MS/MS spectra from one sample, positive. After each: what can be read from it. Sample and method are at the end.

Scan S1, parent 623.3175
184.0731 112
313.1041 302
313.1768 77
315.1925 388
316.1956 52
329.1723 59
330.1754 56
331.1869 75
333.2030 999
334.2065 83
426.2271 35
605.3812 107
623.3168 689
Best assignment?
Unassigned. Elutes at 6.9 min.

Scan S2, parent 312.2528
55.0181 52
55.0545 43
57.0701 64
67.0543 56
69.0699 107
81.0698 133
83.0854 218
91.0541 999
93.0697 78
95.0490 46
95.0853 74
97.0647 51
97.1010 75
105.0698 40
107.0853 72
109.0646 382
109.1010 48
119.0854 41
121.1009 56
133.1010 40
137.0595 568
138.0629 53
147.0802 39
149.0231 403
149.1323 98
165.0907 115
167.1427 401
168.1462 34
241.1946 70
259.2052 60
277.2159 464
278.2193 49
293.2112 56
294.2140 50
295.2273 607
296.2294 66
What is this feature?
Likely formula C18H30O3 ([M+NH4]+, ion C18H34NO3+). Elutes at 6.9 min.
Peak assignments: 277.2159 C18H29O2+ loss of H2O + NH3; 259.2052 C18H27O+ loss of 2 H2O + NH3; 241.1946 C18H25+ loss of H9NO3; 167.1427 C11H19O+; 165.0907 C10H13O2+; 149.1323 C11H17+; 137.0595 C8H9O2+; 119.0854 C9H11+; 109.1010 C8H13+; 109.0646 C7H9O+; 107.0853 C8H11+; 97.1010 C7H13+; 97.0647 C6H9O+; 95.0853 C7H11+; 95.0490 C6H7O+; 93.0697 C7H9+; 91.0541 C7H7+; 83.0854 C6H11+; 81.0698 C6H9+; 69.0699 C5H9+; 67.0543 C5H7+; 57.0701 C4H9+; 55.0545 C4H7+; 55.0181 C3H3O+

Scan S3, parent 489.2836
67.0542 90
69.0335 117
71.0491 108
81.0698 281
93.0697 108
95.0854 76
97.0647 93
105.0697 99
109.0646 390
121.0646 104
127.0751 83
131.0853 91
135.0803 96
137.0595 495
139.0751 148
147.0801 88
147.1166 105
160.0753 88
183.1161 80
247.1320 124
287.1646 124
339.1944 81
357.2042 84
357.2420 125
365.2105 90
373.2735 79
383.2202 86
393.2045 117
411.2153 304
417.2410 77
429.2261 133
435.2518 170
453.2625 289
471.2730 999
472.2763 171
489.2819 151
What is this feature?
Ion formula C28H41O7+; adduct and structure open. Elutes at 6.9 min.
Peak assignments: 489.2819 C28H41O7+ (precursor); 471.2730 C28H39O6+ loss of H2O; 453.2625 C28H37O5+ loss of 2 H2O; 435.2518 C28H35O4+ loss of 3 H2O; 429.2261 C25H33O6+ loss of C3H8O; 417.2410 C28H33O3+ loss of H8O4; 411.2153 C25H31O5+ loss of C3H10O2; 393.2045 C25H29O4+ loss of C3H12O3; 383.2202 C24H31O4+; 373.2735 C24H37O3+; 357.2420 C23H33O3+; 357.2042 C22H29O4+; 339.1944 C22H27O3+; 287.1646 C18H23O3+; 247.1320 C15H19O3+; 183.1161 C14H15+; 147.1166 C11H15+; 147.0801 C10H11O+; 139.0751 C8H11O2+; 137.0595 C8H9O2+; 135.0803 C9H11O+; 131.0853 C10H11+; 127.0751 C7H11O2+; 121.0646 C8H9O+; 109.0646 C7H9O+; 105.0697 C8H9+; 97.0647 C6H9O+; 95.0854 C7H11+; 93.0697 C7H9+; 81.0698 C6H9+; 71.0491 C4H7O+; 69.0335 C4H5O+; 67.0542 C5H7+

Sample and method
Organism: Alternaria
Mass spectrometer: Q Exactive
Extract: ethyl acetate
Method: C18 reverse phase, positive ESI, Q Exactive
Material: fungal culture extract
Time: 3 weeks
Title: Chemical and Genetic Fungal Diversity
